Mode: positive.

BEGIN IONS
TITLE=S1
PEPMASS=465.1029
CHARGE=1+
69.0341 3 C4H5O+
85.0289 12 C4H5O2+
97.0288 4 C5H5O2+
127.0391 3 C6H7O3+
303.0498 100 C15H11O7+
304.0531 11
END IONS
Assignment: Putatively Isoquercitroside (C21H20O12, [M+H]+): O=c1c(OC2OC(C(O)CO)C(O)C2O)c(-c2ccc(O)c(O)c2)oc2cc(O)cc(O)c12 Alternative with the same formula: Hyperoside (O=c1c(OC2OC(CO)C(O)C(O)C2O)c(-c2ccc(O)c(O)c2)oc2cc(O)cc(O)c12). Elutes at 1.9 min.

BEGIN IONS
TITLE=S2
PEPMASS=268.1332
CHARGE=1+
191.0853 54 C15H11+ loss of C2H7NO2
192.0889 5
219.0803 100 C16H11O+ loss of CH7NO
220.0850 17
236.0829 14 C16H12O2+•
251.1064 79 C17H15O2+ loss of NH3
252.1097 10
END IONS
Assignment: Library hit: 1-methoxy-5,6,6a,7-tetrahydro-4H-dibenzo[de,g]quinolin-2-ol; C17H17NO2; [M+H]+; COc1c(O)cc2c3c1-c1ccccc1CC3NCC2. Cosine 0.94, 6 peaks. Elutes at 2.1 min.

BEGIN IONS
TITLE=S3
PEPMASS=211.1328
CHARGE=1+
64.8997 11
69.0704 26 C5H9+
81.0703 14 C6H9+
91.0547 15 C7H7+
93.0701 21 C7H9+
105.0702 15 C8H9+
107.0855 11 C8H11+
109.0649 20 C7H9O+
123.1165 7 C9H15+ loss of C3H4O3
131.0854 9 C10H11+ loss of C2H8O3
133.1010 100 C10H13+ loss of C2H6O3
134.1043 9
137.0594 12 C8H9O2+ loss of C4H10O
147.1167 24 C11H15+ loss of CH2O2 + H2O
151.1115 59 C10H15O+ loss of C2H4O2
155.0699 21 C8H11O3+ loss of C4H8
170.9151 8
175.1117 9 C12H15O+ loss of 2 H2O
187.9156 14
188.9256 11
193.1219 17 C12H17O2+ loss of H2O
211.1324 10 C12H19O3+ (precursor)
END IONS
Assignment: Jasmonic acid, C12H18O3, [M+H]+, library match (level 2). SMILES C(C(=O)O)C1CCC(=O)C1CC=CCC. Elutes at 3.3 min.

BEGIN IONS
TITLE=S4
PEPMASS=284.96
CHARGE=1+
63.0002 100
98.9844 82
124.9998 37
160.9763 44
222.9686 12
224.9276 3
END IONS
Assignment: Putatively Tris(2-chloroethyl) phosphate (C6H12Cl3O4P, [M+H]+): O(CCCl)P(=O)(OCCCl)OCCCl. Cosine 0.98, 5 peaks. Elutes at 3.4 min.

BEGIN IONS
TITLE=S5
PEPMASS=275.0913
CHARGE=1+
103.0545 5 C8H7+
109.0650 6 C7H9O+
131.0491 23
135.0440 58 C8H7O2+
141.0700 3 C11H9+
159.0439 100 C10H7O2+
160.0473 21
161.0596 32
169.0646 5 C12H9O+
173.0598 4 C11H9O2+
185.0593 2 C12H9O2+ loss of C3H6O3
197.0596 4 C13H9O2+ loss of C2H6O3
199.0754 7 C13H11O2+ loss of C2H4O3
201.0550 3 C12H9O3+ loss of C3H6O2
213.0545 3 C13H9O3+ loss of C2H6O2
215.0715 3 C13H11O3+ loss of C2H4O2
225.0544 6 C14H9O3+ loss of CH6O2
226.0577 3
227.0701 6 C14H11O3+ loss of CH4O2
229.0858 3 C14H13O3+ loss of CH2O2
243.0650 5 C14H11O4+ loss of CH4O
244.0689 2
END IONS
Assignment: [M+H]+ of C15H14O5. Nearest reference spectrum methysticin, COC1=CC(=O)OC(C=Cc2ccc3c(c2)OCO3)C1; the fit is partial, so an isomer is as likely. Elutes at 3.8 min.

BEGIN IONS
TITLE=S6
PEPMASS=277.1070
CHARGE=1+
55.0549 7
63.9600 21
67.0548 7
69.0704 6
79.0547 10 C6H7+
81.0703 12
93.0703 18
95.0859 10
105.0701 7
107.0856 14
109.0650 7 C7H9O+
109.1014 7
119.0857 7
121.1012 18
131.0491 39 C9H7O+
133.1013 6
135.0440 100 C8H7O2+
135.1167 16
136.0475 8
137.0596 11 C8H9O2+
147.1169 6
161.0596 54 C10H9O2+
END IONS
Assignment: Formula C15H16O5, ion [M+H]+. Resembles 7,8-dihydromethysticin (COC1=CC(=O)OC(CCc2ccc3c(c2)OCO3)C1) but not peak for peak; possibly an isomer. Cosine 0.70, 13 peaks. Elutes at 3.9 min.

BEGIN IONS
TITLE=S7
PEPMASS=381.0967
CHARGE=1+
277.0852 17
279.1007 11
291.0646 12
293.0804 11 C18H13O4+ loss of C3H4O3
294.0842 7
305.0803 67 C19H13O4+ loss of C2H4O3
306.0847 10
307.0955 17
309.1112 11
319.0601 17 C19H11O5+ loss of C2H6O2
320.0656 6
321.0742 8
323.0914 13 C19H15O5+ loss of C2H2O2
333.0753 100 C20H13O5+ loss of CH4O2
334.0791 14
335.0908 24
337.1064 38
351.0859 54 C20H15O6+ loss of CH2O
352.0890 9
363.0858 59 C21H15O6+ loss of H2O
364.0897 7
381.0956 34 C21H17O7+ (precursor)
END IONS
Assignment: [M+H]+, C21H16O7, COc1cc2c(O)c3c(c(-c4ccc5c(c4)OCO5)c2cc1OC)C(=O)OC3, Diphyllin [level 2]. Elutes at 4.0 min.

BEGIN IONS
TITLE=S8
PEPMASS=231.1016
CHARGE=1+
55.0185 4 C3H3O+
91.0546 6 C7H7+ benzyl/tropylium
99.0445 3 C5H7O2+
115.0544 100 C9H7+
116.0579 7
129.0699 23 C10H9+
143.0855 7 C11H11+ loss of C3H4O3
153.0698 45 C12H9+ loss of C2H6O3
154.0734 5
155.0854 36 C12H11+ loss of C2H4O3
156.0887 3
157.0647 10 C11H9O+ loss of C3H6O2
167.0854 3 C13H11+ loss of CH2O2 + H2O
170.0725 15 C12H10O+•
171.0801 12 C12H11O+ loss of C2H4O2
181.0646 35 C13H9O+ loss of CH6O2
182.0683 3
185.0959 55 C13H13O+ loss of CH2O2
186.0994 5
187.1117 2 C13H15O+ loss of CO2
199.0752 7 C13H11O2+ loss of CH4O
213.0909 12 C14H13O2+ loss of H2O
END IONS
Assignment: [M+H]+ of Kawain (C14H14O3); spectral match. COC1=CC(=O)OC(C=Cc2ccccc2)C1. Elutes at 4.0 min.

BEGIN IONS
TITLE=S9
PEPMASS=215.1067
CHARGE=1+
53.0393 6
85.0290 7 C4H5O2+
91.0546 100 C7H7+ benzyl/tropylium
95.0496 14 C6H7O+
105.0336 6 C7H5O+
105.0449 9
111.0443 18 C6H7O2+
117.0701 48 C9H9+ loss of C5H6O2
129.0698 5 C10H9+ loss of C4H6O2
137.0597 5 C8H9O2+ loss of C6H6
141.0004 29
141.0698 7 C11H9+ loss of C3H6O2
153.0703 5 C12H9+ loss of C2H6O2
155.0855 44 C12H11+ loss of C2H4O2
158.0266 8
165.0699 6 C13H9+ loss of CH6O2
171.0806 6 C12H11O+ loss of C2H4O
183.0801 18 C13H11O+ loss of CH4O
187.0752 12 C12H11O2+ loss of C2H4
187.1114 15 C13H15O+ loss of CO
197.0958 9 C14H13O+ loss of H2O
215.1065 73 C14H15O2+ (precursor)
END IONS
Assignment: [M+H-H2O]+ of Dihydrokavain (C14H16O3); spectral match. C(CC1CC(OC)=CC(=O)O1)c1ccccc1. Elutes at 4.0 min.

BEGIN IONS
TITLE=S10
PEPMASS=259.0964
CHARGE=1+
123.0440 9 C7H7O2+
135.0439 6 C8H7O2+
159.0803 6 C11H11O+
161.0595 100 C10H9O2+ loss of C5H6O2
162.0630 7
171.0801 23 C12H11O+ loss of C3H4O3
183.0794 4
184.0517 7
185.0591 10 C12H9O2+ loss of C3H6O2
198.0671 11 C13H10O2+•
199.0751 31 C13H11O2+ loss of C2H4O2
200.0818 6
203.1063 18 C13H15O2+ loss of C2O2
207.8750 5
209.0592 20 C14H9O2+ loss of CH6O2
213.0906 12 C14H13O2+ loss of CH2O2
216.0777 26 C13H12O3+•
227.0697 12 C14H11O3+ loss of CH4O
231.1011 80 C14H15O3+ loss of CO
232.1046 10
241.0858 4 C15H13O3+ loss of H2O
259.0960 67 C15H15O4+ (precursor)
END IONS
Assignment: C15H14O4, seen as [M+H]+. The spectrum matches Yangonin, COc1ccc(C=Cc2cc(OC)cc(=O)o2)cc1 (MSI level 2). Elutes at 4.2 min.

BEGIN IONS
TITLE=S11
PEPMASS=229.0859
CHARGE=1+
68.9976 2 C3HO2+
103.0544 2 C8H7+
129.0698 3 C10H9+
131.0491 51 C9H7O+ loss of C5H6O2
132.0524 4
141.0698 15 C11H9+ loss of C3H4O3
152.0618 2
153.0699 3 C12H9+ loss of C2H4O3
155.0491 4 C11H7O+ loss of C3H6O2
168.0568 4
169.0646 12 C12H9O+ loss of C2H4O2
170.0719 2
173.0959 5 C12H13O+ loss of C2O2
179.0491 7 C13H7O+ loss of CH6O2
183.0803 12 C13H11O+ loss of CH2O2
186.0673 14 C12H10O2+•
187.0737 2
197.0596 8 C13H9O2+ loss of CH4O
201.0909 61 C13H13O2+ loss of CO
202.0943 6
211.0752 5 C14H11O2+ loss of H2O
229.0857 100 C14H13O3+ (precursor)
END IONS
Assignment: Level 2: Desmethoxyyangonin | C14H12O3 | [M+H]+ | COc1cc(C=Cc2ccccc2)oc(=O)c1. Elutes at 4.2 min.

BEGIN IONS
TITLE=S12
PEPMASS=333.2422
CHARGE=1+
55.0549 9
57.0342 65
67.0548 31
69.0704 9
79.0547 45 C6H7+
81.0703 53 C6H9+
91.0545 14 C7H7+
93.0702 88 C7H9+
95.0859 55 C7H11+
105.0700 15 C8H9+
107.0857 70 C8H11+
109.1012 31 C8H13+
119.0856 18 C9H11+
121.1013 70
133.1012 21 C10H13+
135.1168 100 C10H15+
145.1011 8 C11H13+
147.1170 12 C11H15+
149.1325 50 C11H17+
161.1325 14 C12H17+
163.1481 11 C12H19+
333.2399 17 C21H33O3+ (precursor)
END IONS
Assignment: C21H32O3, [M+H]+: C=CCCC=CC#CCCCCCCCCC1C(=O)OC(C)C1O or an isomer (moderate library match). Elutes at 5.2 min.

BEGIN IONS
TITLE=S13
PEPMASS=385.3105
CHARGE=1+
63.9885 43
81.0705 35 C6H9+
93.0703 22 C7H9+
95.0859 81 C7H11+
107.0857 52 C8H11+
109.1013 66 C8H13+
119.0855 31 C9H11+
121.1013 84
123.1168 24 C9H15+
133.1012 36 C10H13+
135.1168 100 C10H15+
137.1323 17 C10H17+
147.1166 30 C11H15+
149.1320 33 C11H17+
161.1324 35 C12H17+
163.1481 28 C12H19+
175.1485 20 C13H19+
177.1270 18 C12H17O+
189.1636 32 C14H21+
191.1793 47 C14H23+
203.1797 27 C15H23+
217.1942 26
END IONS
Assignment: [M+H-2H2O]+ of Obeticholic acid (C26H44O4); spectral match. CCC1C(O)C2C3CCC(C(C)CCC(=O)O)C3(C)CCC2C2(C)CCC(O)CC12. Elutes at 6.5 min.

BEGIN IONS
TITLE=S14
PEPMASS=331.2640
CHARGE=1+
57.0707 16
69.0706 21
81.0705 36 C6H9+
93.0706 22 C7H9+
95.0862 55 C7H11+
105.0703 19 C8H9+
107.0861 38 C8H11+
109.1017 43 C8H13+
119.0860 20 C9H11+
121.1015 35
123.1173 32 C9H15+
133.1015 27 C10H13+
135.1172 24 C10H15+
147.1171 33 C11H15+
149.1331 22 C11H17+
161.1330 21 C12H17+
163.1486 21 C12H19+
175.1484 22 C13H19+
201.1647 22
203.1798 100 C15H23+
229.1958 16
285.2578 28
END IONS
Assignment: C22H34O2, [M+H]+: FA 22:5 or an isomer (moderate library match). Could also be FA 20:5 ethyl ester. Elutes at 7.3 min.

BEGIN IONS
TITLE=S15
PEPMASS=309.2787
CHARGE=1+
55.0549 27 C4H7+
57.0706 81 C4H9+
67.0549 24 C5H7+
69.0705 100 C5H9+
71.0861 56 C5H11+
81.0704 79 C6H9+
83.0860 74 C6H11+
85.1017 28 C6H13+
93.0704 12 C7H9+
95.0859 91 C7H11+
97.0653 11 C6H9O+
97.1015 49 C7H13+
107.0858 18 C8H11+
109.1015 91 C8H13+
111.0807 12 C7H11O+
111.1169 23 C8H15+
121.1013 18
123.1169 61 C9H15+
135.1169 17 C10H15+
137.0960 10 C9H13O+
137.1324 24 C10H17+
151.1484 12 C11H19+
END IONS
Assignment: Formula only (level 4): C20H36O2, [M+H]+. Elutes at 7.9 min.

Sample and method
Organism or sample type: Euphorbiaceae
Mass spectrometer: Q-Exactive Plus
Preparation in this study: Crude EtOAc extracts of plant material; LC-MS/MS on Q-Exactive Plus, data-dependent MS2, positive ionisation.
This injection: method: Q-Exactive Plus, ddMS2, positive mode; extract: ethyl acetate; setting: New Caledonia; material: plant crude extract
Dataset: New Caledonian Euphorbiaceae part2
MassIVE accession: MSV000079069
